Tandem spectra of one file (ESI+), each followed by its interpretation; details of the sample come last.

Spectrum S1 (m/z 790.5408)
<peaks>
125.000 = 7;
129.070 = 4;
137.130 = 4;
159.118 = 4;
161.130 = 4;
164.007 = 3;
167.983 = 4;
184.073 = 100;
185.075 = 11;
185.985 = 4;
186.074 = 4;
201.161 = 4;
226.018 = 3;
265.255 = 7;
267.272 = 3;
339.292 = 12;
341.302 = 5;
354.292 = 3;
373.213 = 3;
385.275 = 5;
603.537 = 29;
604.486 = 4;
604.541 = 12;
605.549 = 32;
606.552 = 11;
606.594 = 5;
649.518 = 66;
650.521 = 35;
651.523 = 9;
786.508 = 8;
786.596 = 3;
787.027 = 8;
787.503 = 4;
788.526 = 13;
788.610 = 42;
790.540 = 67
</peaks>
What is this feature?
No confident match or formula. Retention time: 11.3 min.

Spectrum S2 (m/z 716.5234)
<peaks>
83.084 = 4;
109.104 = 3;
121.099 = 7 = C9H13+;
124.013 = 2;
124.998 = 3;
125.106 = 4;
137.061 = 3;
137.134 = 6;
151.145 = 3;
164.010 = 3;
184.072 = 100 = C5H15NO4P+;
185.076 = 6;
225.147 = 3;
237.225 = 3;
247.230 = 4;
265.253 = 7;
280.259 = 5;
308.292 = 7 = C20H38NO+;
309.310 = 5;
311.254 = 4 = C19H35O3+;
339.285 = 6 = C21H39O3+;
340.304 = 3;
550.505 = 3;
572.473 = 4;
573.478 = 5;
575.088 = 3;
575.402 = 2;
575.502 = 89 = C37H67O4+;
576.508 = 36;
577.521 = 10;
692.031 = 3;
712.057 = 3;
712.483 = 3;
713.416 = 3;
713.511 = 7;
716.524 = 43 = precursor
</peaks>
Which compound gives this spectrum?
Ion formula C39H75NO8P+; adduct and structure open. Likely class: Glycerophospholipids. Retention time: 11.3 min.

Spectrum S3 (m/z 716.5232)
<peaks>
87.042 = 3;
184.072 = 18 = C5H15NO4P+;
237.216 = 3;
308.298 = 3;
311.247 = 2;
480.312 = 2;
575.503 = 100 = C37H67O4+;
576.453 = 3;
576.507 = 38;
577.513 = 5;
714.498 = 3;
716.521 = 53 = precursor
</peaks>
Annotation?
Ion formula C39H75NO8P+; adduct and structure open. Likely class: Glycerophospholipids. Retention time: 11.4 min.

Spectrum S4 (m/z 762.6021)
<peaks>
81.071 = 3;
97.100 = 2;
125.003 = 3;
184.072 = 62 = C5H15NO4P+;
185.075 = 6;
203.181 = 6;
265.251 = 5 = C18H33O+;
269.223 = 3;
308.297 = 3;
330.280 = 7;
339.289 = 23;
340.292 = 2;
577.519 = 11;
578.522 = 3;
623.503 = 6;
624.503 = 2;
625.519 = 100 = C41H69O4+;
626.519 = 30;
627.530 = 3;
759.567 = 2;
760.500 = 2;
760.585 = 9;
762.601 = 21 = precursor
</peaks>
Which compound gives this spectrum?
[M+H]+ of PC 34:0, C42H84NO8P (rule-based lipid annotation). Retention time: 11.4 min.

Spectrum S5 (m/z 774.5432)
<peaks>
93.068 = 2;
95.085 = 2;
105.068 = 2;
119.084 = 5 = C9H11+;
131.088 = 2;
133.100 = 2;
145.100 = 3 = C11H13+;
159.115 = 2;
161.132 = 3 = C12H17+;
171.115 = 2;
184.071 = 7 = C5H15NO4P+;
279.267 = 2;
292.296 = 4 = C20H38N+;
305.282 = 3 = C21H37O+;
306.291 = 2;
354.279 = 4;
385.273 = 64;
386.276 = 16;
390.277 = 28 = C27H36NO+;
391.279 = 4;
464.305 = 3;
508.284 = 8;
509.289 = 2;
595.467 = 2;
629.497 = 2;
633.524 = 20 = C43H69O3+;
634.525 = 10 = C39H73NO3P+;
635.541 = 2;
727.465 = 3;
728.464 = 2;
770.508 = 11;
770.674 = 2;
771.511 = 21;
772.513 = 5;
772.623 = 1;
774.544 = 100 = precursor
</peaks>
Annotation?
Ion formula C45H77NO7P+; adduct and structure open. Likely class: Glycerophospholipids. Retention time: 11.4 min.

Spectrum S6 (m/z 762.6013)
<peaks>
121.102 = 4;
184.073 = 78 = C5H15NO4P+;
185.075 = 4;
203.178 = 4 = C15H23+;
265.250 = 5 = C18H33O+;
269.219 = 3;
330.280 = 4;
339.289 = 21 = C21H39O3+;
340.295 = 3;
361.269 = 2;
577.520 = 14 = C40H67NO+•;
578.517 = 5;
623.501 = 4 = C34H72O7P+;
625.519 = 100 = C41H69O4+;
626.523 = 26;
760.585 = 9;
762.604 = 11 = precursor
</peaks>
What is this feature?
PC 34:0, C42H84NO8P, [M+H]+; phosphatidylcholine by its class-specific fragments. Retention time: 11.4 min.

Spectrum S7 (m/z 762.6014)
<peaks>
95.085 = 2;
119.084 = 3;
124.998 = 3;
133.100 = 2;
184.072 = 100 = C5H15NO4P+;
185.074 = 6;
203.178 = 7 = C15H23+;
265.249 = 5 = C18H33O+;
308.301 = 3;
330.276 = 6 = C22H36NO+;
339.287 = 24 = C21H39O3+;
340.293 = 3;
361.271 = 4 = C23H37O3+;
577.520 = 16 = C40H67NO+•;
578.523 = 7;
579.530 = 2;
621.490 = 2;
623.502 = 4;
624.511 = 4;
625.518 = 83 = C41H69O4+;
626.524 = 29;
759.558 = 2;
760.586 = 13;
762.600 = 24 = precursor
</peaks>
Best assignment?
[M+H]+ of PC 34:0, C42H84NO8P (rule-based lipid annotation). Retention time: 11.4 min.

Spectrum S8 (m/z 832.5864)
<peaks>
125.000 = 4 = C2H6O4P+;
184.072 = 100 = C5H15NO4P+;
185.076 = 6;
645.484 = 2;
828.545 = 5;
829.557 = 7;
830.562 = 3;
832.584 = 46 = precursor
</peaks>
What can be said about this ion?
phosphatidylcholine; PC 40:7; C48H82NO8P; [M+H]+. Only the total of carbons and double bonds is known. Retention time: 11.5 min.

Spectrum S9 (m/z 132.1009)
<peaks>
86.097 = 90 = C5H12N+ (CH2O2 lost);
90.056 = 8;
98.006 = 7;
109.019 = 8;
110.017 = 9;
112.023 = 7;
115.965 = 6;
116.974 = 7;
120.015 = 8;
121.968 = 13;
123.968 = 8;
132.100 = 100 = precursor
</peaks>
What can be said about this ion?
Ion C6H14NO2+, likely [M+H]+ of C6H13NO2; structure open. Likely class: Carboxylic acids and derivatives. Retention time: 11.5 min.
Possible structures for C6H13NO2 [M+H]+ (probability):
  Isoleucine, CCC(C)C(N)C(=O)O: 18%
  Leucine, CC(C)CC(N)C(=O)O: 4%
  not listed: 78%

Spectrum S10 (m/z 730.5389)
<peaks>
124.999 = 3;
146.981 = 8;
184.072 = 100 = C5H15NO4P+;
185.075 = 4;
523.472 = 3;
545.457 = 3;
669.452 = 3;
728.523 = 11;
730.540 = 36 = precursor
</peaks>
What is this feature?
Ion C40H77NO8P+, likely [M+H]+ of C40H76NO8P; structure open. Likely class: Glycerophospholipids. Retention time: 11.6 min.

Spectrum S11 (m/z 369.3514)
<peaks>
81.069 = 2 = C6H9+;
83.086 = 3 = C6H11+;
93.070 = 2;
95.085 = 3 = C7H11+;
109.100 = 7 = C8H13+;
119.088 = 3;
121.100 = 2 = C9H13+;
123.116 = 2 = C9H15+;
133.099 = 2 = C10H13+;
135.116 = 8 = C10H15+;
147.116 = 13 = C11H15+;
149.132 = 5 = C11H17+;
159.115 = 2 = C12H15+;
161.132 = 10 = C12H17+;
163.145 = 2;
165.165 = 2;
175.147 = 6 = C13H19+;
179.180 = 2;
187.143 = 2;
189.167 = 3;
201.165 = 5;
203.182 = 2;
205.193 = 2 = C15H25+;
215.182 = 6;
217.194 = 2 = C16H25+;
218.199 = 1;
229.191 = 3;
233.227 = 4;
243.210 = 6 = C18H27+;
247.240 = 2 = C18H31+;
257.222 = 2;
259.240 = 3 = C19H31+;
273.262 = 2;
367.174 = 2;
367.334 = 2;
369.351 = 100 = precursor
</peaks>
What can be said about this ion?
Ion formula C27H45+; adduct and structure open. Likely class: Steroids and steroid derivatives. Retention time: 11.6 min.

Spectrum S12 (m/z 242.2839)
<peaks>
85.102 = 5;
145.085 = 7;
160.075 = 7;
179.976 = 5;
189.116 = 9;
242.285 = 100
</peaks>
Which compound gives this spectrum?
Not annotated. Retention time: 11.9 min.

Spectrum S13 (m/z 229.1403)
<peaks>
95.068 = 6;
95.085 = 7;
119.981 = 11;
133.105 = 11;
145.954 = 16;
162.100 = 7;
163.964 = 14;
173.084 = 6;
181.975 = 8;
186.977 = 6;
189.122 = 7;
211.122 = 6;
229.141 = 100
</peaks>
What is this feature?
Unassigned. Retention time: 12.0 min.

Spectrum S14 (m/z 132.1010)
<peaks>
86.096 = 68 = C5H12N+ (CH2O2 lost);
97.010 = 12;
97.999 = 10;
112.017 = 8;
120.023 = 8;
121.965 = 13;
132.101 = 100 = precursor
</peaks>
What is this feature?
Ion C6H14NO2+, likely [M+H]+ of C6H13NO2; structure open. Retention time: 12.1 min.
Possible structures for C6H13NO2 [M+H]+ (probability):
  Leucine, CC(C)CC(N)C(=O)O: 49%
  Isoleucine, CCC(C)C(N)C(=O)O: 4%
  not listed: 47%

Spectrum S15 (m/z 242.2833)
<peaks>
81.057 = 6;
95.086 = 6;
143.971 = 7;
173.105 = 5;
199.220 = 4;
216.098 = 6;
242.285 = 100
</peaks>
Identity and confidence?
Not annotated. Retention time: 12.1 min.

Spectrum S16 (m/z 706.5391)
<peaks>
125.000 = 3;
184.073 = 100 = C5H15NO4P+;
185.075 = 7;
706.537 = 38 = precursor
</peaks>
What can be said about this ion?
Ion C38H77NO8P+, likely [M+H]+ of C38H76NO8P; structure open. Likely class: Glycerophospholipids. Retention time: 12.3 min.

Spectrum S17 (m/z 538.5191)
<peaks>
252.267 = 11 = C17H34N+;
253.272 = 2;
264.267 = 100 = C18H34N+;
265.271 = 17;
282.279 = 20 = C18H36NO+;
283.284 = 2;
502.498 = 6 = C34H64NO+ (2 H2O lost);
520.508 = 70 = C34H66NO2+ (H2O lost);
521.511 = 20;
522.512 = 4
</peaks>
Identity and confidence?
Fragments are those of a ceramide. Mass fits Cer 18:1;O2/16:0, C34H67NO3, as [M+H]+. Retention time: 12.4 min.

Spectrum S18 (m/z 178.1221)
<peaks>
103.054 = 4 = C8H7+ (C3H9NO lost);
119.048 = 11 = C8H7O+ (C3H9N lost);
161.083 = 4;
162.054 = 4;
178.121 = 100 = precursor
</peaks>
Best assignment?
Ion formula C11H16NO+; adduct and structure open. Retention time: 12.5 min.

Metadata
Sample origin: Mus musculus
Acquired on: maXis
Health: autism spectrum disorder model
Project: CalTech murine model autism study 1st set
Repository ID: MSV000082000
